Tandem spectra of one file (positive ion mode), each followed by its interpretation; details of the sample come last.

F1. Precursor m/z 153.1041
66.0339 4 C4H4N+
67.0544 2
68.0491 3
68.9819 3
70.0652 5 C4H8N+
80.0497 6 C5H6N+
82.0141 4
82.0651 7 C5H8N+
94.0648 7 C6H8N+
95.0597 2
107.0606 15 C6H7N2+
109.0762 6 C6H9N2+
110.0614 2
110.0841 9
111.0896 3
120.0683 5
122.0842 23 C7H10N2+•
123.0918 100 C7H11N2+
124.0956 9
125.0710 4 C6H9N2O+
135.0920 79 C8H11N2+
136.0940 10
153.1017 20 precursor
Interpretation: Ion C8H13N2O+, likely [M+H]+ of C8H12N2O; structure open. Estimated probability 0.94. RT 11.7 min.
Structure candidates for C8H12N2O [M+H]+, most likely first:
2-(3,6-dimethylpyrazin-2-yl)ethanol, Cc1cnc(C)c(CCO)n1, p=0.30
2-(5,6-dimethylpyrazin-2-yl)ethanol, Cc1ncc(CCO)nc1C, p=0.07
Cc1cnc(CCO)c(C)n1 (in silico), p=0.06
none of these, p=0.57

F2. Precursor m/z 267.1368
120.0809 8 C8H10N+
160.1001 2
185.1078 8 C12H13N2+
187.0868 6 C11H11N2O+
189.1024 100 C11H13N2O+
190.1057 11
203.1180 9 C12H15N2O+
219.1127 13 C12H15N2O2+
231.1134 7 C13H15N2O2+
249.1239 11 C13H17N2O3+
267.1345 25 precursor
Interpretation: Ion C13H19N2O4+, likely [M+H]+ of C13H18N2O4; structure open. Class: Benzimidazoles. Estimated probability 0.92. RT 11.7 min.
Structure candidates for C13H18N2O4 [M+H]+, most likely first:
Cc1cc2nc(C(O)C(O)C(O)CO)[nH]c2cc1C (in silico), p=0.20
none of these, p=0.80

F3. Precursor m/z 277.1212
70.0655 5 C4H8N+
81.0447 29 C4H5N2+
82.0522 10
84.0807 3
91.0545 7 C7H7+
95.0606 8 C5H7N2+
109.0395 9 C5H5N2O+
111.0554 9 C5H7N2O+
116.0707 3
120.0809 4
147.0916 79 C9H11N2+
148.0956 5
185.1073 6 C12H13N2+
186.0901 3
195.0922 9 C13H11N2+
201.0462 4
213.1024 100 C13H13N2O+
214.1052 14
215.1181 7 C13H15N2O+
218.0845 3
223.0876 3
231.1131 36 C13H15N2O2+
232.1163 6
235.0861 6
241.0964 5 C14H13N2O2+
259.1091 7 C14H15N2O3+
275.1463 5
277.1183 9 precursor
Interpretation: Ion C14H17N2O4+, likely [M+H]+ of C14H16N2O4; structure open. Estimated probability 0.98. RT 11.8 min.

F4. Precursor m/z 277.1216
70.0651 3
81.0445 27 C4H5N2+
82.0520 7
91.0541 5 C7H7+
95.0603 8 C5H7N2+
109.0398 10 C5H5N2O+
111.0555 6 C5H7N2O+
147.0915 60 C9H11N2+
148.0951 5
185.1068 6 C12H13N2+
195.0918 12 C13H11N2+
197.1083 4 C13H13N2+
201.0467 3
213.1024 100 C13H13N2O+
214.1054 15
215.1179 9 C13H15N2O+
218.0843 3
223.0871 4
231.1128 34 C13H15N2O2+
232.1165 5
235.0870 7
241.0975 3
259.1080 5 C14H15N2O3+
261.1026 4
277.1190 10 precursor
Interpretation: Ion C14H17N2O4+, likely [M+H]+ of C14H16N2O4; structure open. Estimated probability 0.98. RT 11.8 min.

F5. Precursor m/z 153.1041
66.0193 7
66.0335 8 C4H4N+
67.0537 6 C5H7+
68.0164 4
68.9820 11
69.9827 3
70.0650 7 C4H8N+
80.0504 4 C5H6N+
82.0135 6
82.0643 6 C5H8N+
86.9928 9
94.0654 9 C6H8N+
96.0807 3
107.0597 20 C6H7N2+
108.0806 3
109.0769 6 C6H9N2+
110.0081 3
110.0597 4
110.0835 10
121.0754 5 C7H9N2+
122.0839 31 C7H10N2+•
123.0915 97 C7H11N2+
124.0963 10
125.1084 3
128.0191 5
135.0916 100 C8H11N2+
136.0955 7
153.1023 23 precursor
Interpretation: Ion C8H13N2O+, likely [M+H]+ of C8H12N2O; structure open. Estimated probability 0.93. RT 11.8 min.
Structure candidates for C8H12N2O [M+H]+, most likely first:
2-(3,6-dimethylpyrazin-2-yl)ethanol, Cc1cnc(C)c(CCO)n1, p=0.30
2-(5,6-dimethylpyrazin-2-yl)ethanol, Cc1ncc(CCO)nc1C, p=0.07
Cc1cnc(CCO)c(C)n1 (in silico), p=0.06
none of these, p=0.57

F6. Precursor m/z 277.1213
81.0446 26 C4H5N2+
82.0526 8
91.0542 6 C7H7+
95.0604 9 C5H7N2+
109.0396 7 C5H5N2O+
111.0556 8 C5H7N2O+
147.0918 55 C9H11N2+
148.0953 3
185.1070 4
195.0917 9 C13H11N2+
201.0464 3
213.1024 100 C13H13N2O+
214.1053 15
215.1191 4 C13H15N2O+
218.0849 2
223.0865 4
231.1130 31 C13H15N2O2+
232.1157 5
235.0870 6
241.0978 3
259.1072 5 C14H15N2O3+
261.1036 3
277.1180 8 precursor
Interpretation: Ion C14H17N2O4+, likely [M+H]+ of C14H16N2O4; structure open. Estimated probability 0.98. RT 11.8 min.

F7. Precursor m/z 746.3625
70.0647 4 C4H8N+
195.0756 2
209.1289 2
217.1340 46 C13H17N2O+
218.1371 6
226.1555 24 C11H20N3O2+
244.1660 100 C11H22N3O3+
245.0961 3
245.1281 5 C14H17N2O2+
245.1684 12
256.1671 3
259.0754 9
284.1011 2
292.1284 5 C14H18N3O4+
328.1320 6
356.1278 11
391.2347 3
411.2036 4
475.2016 16
476.2054 4
486.2729 3
488.2867 14
489.2910 8
503.1964 5 C24H31N4O6S+
682.3572 62
683.3593 19
684.3580 5
746.3546 48 precursor
Interpretation: Ion C35H52N7O9S+, likely [M+H]+ of C35H51N7O9S; structure open. Class: Polypeptides. Estimated probability 0.96. RT 11.8 min.
Structure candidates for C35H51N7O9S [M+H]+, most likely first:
CS(=O)CCC(NC(=O)C1CCC(=O)N1)C(=O)N1CCCC1C(=O)NC(Cc1ccccc1)C(=O)N1CCCC1C(=O)NC(CCCCN)C(=O)O (in silico), p=0.20
none of these, p=0.80

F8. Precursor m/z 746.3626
70.0650 3
217.1341 47 C13H17N2O+
218.1369 6
226.1552 21 C11H20N3O2+
227.1581 3
244.1658 100 C11H22N3O3+
245.1292 7 C14H17N2O2+
245.1697 13
256.1664 2
259.0750 8
260.0788 2
292.1297 4
328.1332 5
356.1280 10
357.1316 2
391.2359 3
411.2054 3
439.1969 2
475.2020 10
476.2044 3
488.2881 17
489.2891 4
503.1965 5 C24H31N4O6S+
504.1974 2
682.3574 53
683.3616 20
684.3632 7
746.3553 50 precursor
Interpretation: Ion C35H52N7O9S+, likely [M+H]+ of C35H51N7O9S; structure open. Class: Polypeptides. Estimated probability 0.96. RT 11.8 min.
Structure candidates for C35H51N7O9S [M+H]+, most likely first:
CS(=O)CCC(NC(=O)C1CCC(=O)N1)C(=O)N1CCCC1C(=O)NC(Cc1ccccc1)C(=O)N1CCCC1C(=O)NC(CCCCN)C(=O)O (in silico), p=0.20
none of these, p=0.80

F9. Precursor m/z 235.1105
60.0444 8 C2H6NO+
81.0447 87 C4H5N2+
82.0520 20
83.0604 26 C4H7N2+
87.0551 6 C3H7N2O+
91.0544 43 C7H7+
92.0579 3
95.0606 23 C5H7N2+
103.0539 4
105.0701 12 C8H9+
111.0552 15 C5H7N2O+
113.0349 2
114.0425 3
120.0808 100 C8H10N+
121.0843 9
129.0700 6 C10H9+
144.0811 8 C10H10N+
160.0759 3
162.0919 8 C10H12NO+
197.1077 34
198.1105 10
202.1592 4
207.1133 10 C11H15N2O2+
215.1182 96
216.1213 28
217.1238 2
220.1697 4
233.1291 7
Interpretation: Ion C12H15N2O3+, likely [M+H]+ of C12H14N2O3; structure open. Class: Carboxylic acids and derivatives. Estimated probability 0.96. RT 11.9 min.
Structure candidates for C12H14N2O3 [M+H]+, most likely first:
CYCLO(-PHE-SER), O=C1NC(Cc2ccccc2)C(=O)NC1CO, p=0.26
none of these, p=0.74

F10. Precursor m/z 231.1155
70.0647 57 C4H8N+
71.0683 7
81.0446 100 C4H5N2+
82.0528 26
83.0601 11 C4H7N2+
86.0973 7
91.0543 36 C7H7+
95.0607 23 C5H7N2+
105.0692 9 C8H9+
107.0490 6 C7H7O+
109.0395 20 C5H5N2O+
111.0557 13 C5H7N2O+
117.0713 6
120.0809 7 C8H10N+
125.0722 5 C6H9N2O+
175.0863 7 C10H11N2O+
185.1087 6 C12H13N2+
195.0922 8 C13H11N2+
197.1073 25
198.1103 5
200.0696 8 C12H10NO2+
201.0749 7
213.0763 5
213.1028 28 C13H13N2O+
214.1057 4
214.1804 37
215.1183 75
216.1203 14
Interpretation: Ion formula C13H15N2O2+; adduct and structure open. Estimated probability 0.99. RT 12.0 min.

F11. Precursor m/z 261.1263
70.0650 100 C4H8N+
91.0544 6 C7H7+
98.0599 10 C5H8NO+
102.0915 4 C5H12NO+
107.0492 92 C7H7O+
108.0533 9
113.0709 22 C5H9N2O+
116.0709 5 C5H10NO2+
119.0499 5 C8H7O+
120.0807 8 C8H10N+
136.0760 83 C8H10NO+
137.0790 5
147.0440 6 C9H7O2+
153.1385 9
154.0742 13 C7H10N2O2+•
155.0813 23 C7H11N2O2+
181.1338 14
188.1078 21 C12H14NO+
189.1120 5
197.1286 13
203.0823 4 C11H11N2O2+
207.1481 4
227.1384 11
233.1285 19 C13H17N2O2+
234.1310 5
242.1868 5
244.1909 5
261.1236 40 precursor
Interpretation: Ion formula C14H17N2O3+; adduct and structure open. Class: Carboxylic acids and derivatives. Estimated probability 1.00. RT 12.3 min.

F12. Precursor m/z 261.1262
70.0649 100 C4H8N+
71.0685 4
86.0965 2
91.0540 3
98.0600 11 C5H8NO+
107.0492 98 C7H7O+
108.0525 9
113.0711 14 C5H9N2O+
119.0497 5 C8H7O+
136.0758 94 C8H10NO+
137.0791 8
147.0444 10 C9H7O2+
153.0658 3
154.0737 20 C7H10N2O2+•
155.0816 31 C7H11N2O2+
164.0708 2
181.1337 2
188.1070 21 C12H14NO+
189.1105 3
233.1288 18 C13H17N2O2+
234.1315 3
261.1235 27 precursor
Interpretation: Ion formula C14H17N2O3+; adduct and structure open. Class: Carboxylic acids and derivatives. Possibly formed in the source. Estimated probability 1.00. RT 12.3 min.

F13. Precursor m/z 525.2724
70.0650 12 C4H8N+
86.0964 4 C5H12N+
147.0764 8 C5H11N2O3+
226.1188 4
227.1029 11
244.1293 100 C10H18N3O4+
245.1325 11
261.1232 10 C14H17N2O3+
262.1266 10
Interpretation: Ion formula C23H37N6O8+; adduct and structure open. Class: Polypeptides. Estimated probability 0.94. RT 12.3 min.

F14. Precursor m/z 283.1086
70.0651 100 C4H8N+
73.0103 23
81.0704 15 C6H9+
84.0442 97 C4H6NO+
84.0809 12 C5H10N+
85.0478 16
86.0967 37 C5H12N+
89.0590 15
100.0755 14 C5H10NO+
101.0059 36
102.0551 21 C4H8NO2+
107.0489 17 C7H7O+
112.1122 42
122.0605 17 C7H8NO+
130.0488 11 C5H8NO3+
165.1022 14 C9H13N2O+
176.0710 50 C10H10NO2+
185.0246 11
194.1182 18
207.1126 14 C11H15N2O2+
209.0246 14
221.1677 18
226.1913 48
228.0875 43 C11H13N2NaO2+•
229.0895 13
239.1759 28
242.0882 24
263.1398 26
Interpretation: cyclo(tyrosyl-prolyl), O=C1NC(Cc2ccc(O)cc2)C(=O)N2CCCC12 or a close isomer (C14H16N2O3, [M+Na]+). Class: Carboxylic acids and derivatives. This ion alone may not settle the call. Estimated probability 0.93. RT 12.3 min.

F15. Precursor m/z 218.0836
67.0541 8 C5H7+
70.0649 7 C4H8N+
71.0856 6
84.0096 8
86.0970 11
91.0541 6 C7H7+
93.0692 6 C7H9+
115.0535 6 C9H7+
117.0588 7
133.0520 14 C8H7NO+•
143.0724 13 C10H9N+•
148.0758 100 C9H10NO+
149.0800 12
158.0981 6
159.0680 24 C10H9NO+•
160.0770 7
172.0764 11 C11H10NO+
173.0830 17 C11H11NO+•
174.0913 38 C11H12NO+
175.0939 5
176.0707 69 C10H10NO2+
177.0743 17
185.0477 38 C11H7NO2+•
186.0501 8
190.0863 16 C11H12NO2+
200.0712 48 C12H10NO2+
200.1265 11
218.0811 16 precursor
Interpretation: Ion formula C12H12NO3+; adduct and structure open. Estimated probability 1.00. RT 12.5 min.

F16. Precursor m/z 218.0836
67.0531 6
70.0643 5 C4H8N+
83.0481 6 C5H7O+
84.0090 8 C3H2NO2+
84.9599 6
97.0650 8 C6H9O+
98.0606 7 C5H8NO+
108.0551 5
131.0726 12 C9H9N+•
133.0525 25 C8H7NO+•
143.0739 15 C10H9N+•
148.0759 100 C9H10NO+
149.0793 12
158.0599 7 C10H8NO+
159.0679 16 C10H9NO+•
172.0751 12 C11H10NO+
173.0828 15 C11H11NO+•
174.0908 13 C11H12NO+
176.0706 64 C10H10NO2+
177.0738 8
185.0462 48 C11H7NO2+•
186.0510 9
190.0858 20 C11H12NO2+
199.1206 5
200.0717 32 C12H10NO2+
202.0854 5
209.1078 5
218.0819 8 precursor
Interpretation: Ion formula C12H12NO3+; adduct and structure open. Estimated probability 1.00. RT 12.5 min.

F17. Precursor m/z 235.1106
60.0444 4 C2H6NO+
87.0554 4
91.0542 10 C7H7+
120.0807 59 C8H10N+
121.0840 5
133.0529 5
143.0730 4
144.0803 7 C10H10N+
148.0759 45 C9H10NO+
159.0686 9
160.0764 7 C10H10NO+
162.0910 19 C10H12NO+
172.0750 6 C11H10NO+
173.0829 9
174.0918 32 C11H12NO+
175.0934 4
176.0710 100 C10H10NO2+
177.0736 13
185.0469 22 C11H7NO2+•
189.0662 5 C10H9N2O2+
189.1024 29 C11H13N2O+
190.0863 5 C11H12NO2+
190.1055 4
200.0706 33 C12H10NO2+
201.0739 4
207.1132 8 C11H15N2O2+
218.0810 73 C12H12NO3+
219.0847 8
Interpretation: Ion C12H15N2O3+, likely [M+H]+ of C12H14N2O3; structure open. Estimated probability 0.97. RT 12.5 min.

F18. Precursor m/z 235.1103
87.0557 4 C3H7N2O+
91.0549 6 C7H7+
120.0809 36 C8H10N+
121.0841 4
133.0522 3
143.0736 5
144.0807 5 C10H10N+
148.0758 35 C9H10NO+
149.0800 4
159.0681 10
160.0755 7 C10H10NO+
162.0918 15 C10H12NO+
172.0752 8 C11H10NO+
173.0837 7
174.0915 29 C11H12NO+
175.0948 3
176.0708 100 C10H10NO2+
177.0741 10
185.0471 18 C11H7NO2+•
189.0654 5 C10H9N2O2+
189.1022 23 C11H13N2O+
190.0860 4
190.1059 5
200.0706 34 C12H10NO2+
201.0742 4
207.1129 4 C11H15N2O2+
218.0814 77 C12H12NO3+
219.0844 8
Interpretation: Ion C12H15N2O3+, likely [M+H]+ of C12H14N2O3; structure open. Estimated probability 0.97. RT 12.6 min.

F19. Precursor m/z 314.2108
69.0701 3
72.0804 3
81.0698 4
84.0811 2
86.0963 18 C5H12N+
98.0968 13 C6H12N+
102.0915 39 C5H12NO+
112.1121 25 C7H14N+
123.1170 10 C9H15+
128.1066 4
139.1236 3
141.1385 8 C8H17N2+
144.0812 3
155.1183 31 C8H15N2O+
156.1203 2
169.1340 8 C9H17N2O+
170.1384 2
172.1329 2
197.1282 9 C10H17N2O2+
201.1236 100 C9H17N2O3+
202.1274 12
Interpretation: Ion formula C15H28N3O4+; adduct and structure open. Class: Carboxylic acids and derivatives. Estimated probability 0.99. RT 12.6 min.

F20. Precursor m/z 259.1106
70.0650 98 C4H8N+
81.0701 7 C6H9+
84.0443 25 C4H6NO+
84.0812 23 C5H10N+
86.0967 9
91.0542 18 C7H7+
96.0819 8 C6H10N+
98.0600 51 C5H8NO+
107.0498 79 C7H7O+
116.0707 9 C5H10NO2+
119.0489 6 C8H7O+
120.0806 65 C8H10N+
121.0837 8
136.0757 100 C8H10NO+
154.0749 6
155.0813 16 C7H11N2O2+
158.0611 12 C10H8NO+
170.0607 9 C11H8NO+
186.0915 15 C12H12NO+
188.0692 8
188.1066 13 C12H14NO+
197.1072 8 C13H13N2+
198.0909 12 C13H12NO+
215.1182 26 C13H15N2O+
216.1211 8
231.1126 12 C13H15N2O2+
233.1300 7
257.1288 7
Interpretation: Ion formula C14H15N2O3+; adduct and structure open. Class: Carboxylic acids and derivatives. Estimated probability 0.99. RT 12.6 min.
Structure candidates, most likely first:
O=C1NC(Cc2ccc(O)cc2)C(=O)N2CCC=C12 as [M+H]+, p=0.11
O=C1C(Cc2ccc(O)cc2)NC(=O)C2(O)CCCN12 as [M+H-H2O]+ (in silico), p=0.04
none of these, p=0.85

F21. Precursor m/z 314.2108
69.0695 6 C5H9+
72.0809 4
84.0810 3
86.0963 19 C5H12N+
98.0965 16 C6H12N+
102.0915 19 C5H12NO+
112.1124 24 C7H14N+
123.1173 3
141.1388 8 C8H17N2+
155.1181 42 C8H15N2O+
156.1218 6
169.1338 13 C9H17N2O+
197.1291 13 C10H17N2O2+
201.1237 100 C9H17N2O3+
202.1274 12
218.0807 3
Interpretation: Ion formula C15H28N3O4+; adduct and structure open. Class: Carboxylic acids and derivatives. Estimated probability 0.99. RT 12.6 min.

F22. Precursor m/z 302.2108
70.0655 4 C4H8N+
81.0698 5 C6H9+
84.0804 4 C5H10N+
86.0962 8 C5H12N+
95.0857 3 C7H11+
102.0916 6 C5H12NO+
116.0711 3 C5H10NO2+
123.1169 3 C9H15+
189.1388 2 C12H17N2+
196.1813 3 C11H22N3+
198.1604 18 C10H20N3O+
199.1620 3
203.1544 5 C13H19N2+
205.1699 3 C13H21N2+
207.1492 10 C12H19N2O+
211.1074 3
216.1241 6 C10H18NO4+
222.1967 12 C13H24N3+
224.1651 4 C13H22NO2+
231.1498 10 C14H19N2O+
240.2074 48 C13H26N3O+
241.2103 8
242.1859 15 C12H24N3O2+
249.1602 11 C14H21N2O2+
260.1852 3 C13H26NO4+
267.1707 3 C14H23N2O3+
284.1968 8 C14H26N3O3+
302.2076 100 precursor
Interpretation: Ion C14H28N3O4+, likely [M+H]+ of C14H27N3O4; structure open. Estimated probability 0.98. RT 12.6 min.

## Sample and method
Organism: Nocardia
Acquired on: maXis
Preparation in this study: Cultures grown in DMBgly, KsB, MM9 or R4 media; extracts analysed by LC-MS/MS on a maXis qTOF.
Medium: MM9
Strain: IFM0406
Study: Dataset Creation from GNPS Molcular Networking - Pseudomonas, streptomycetes, and Nocardia spp.
Keywords: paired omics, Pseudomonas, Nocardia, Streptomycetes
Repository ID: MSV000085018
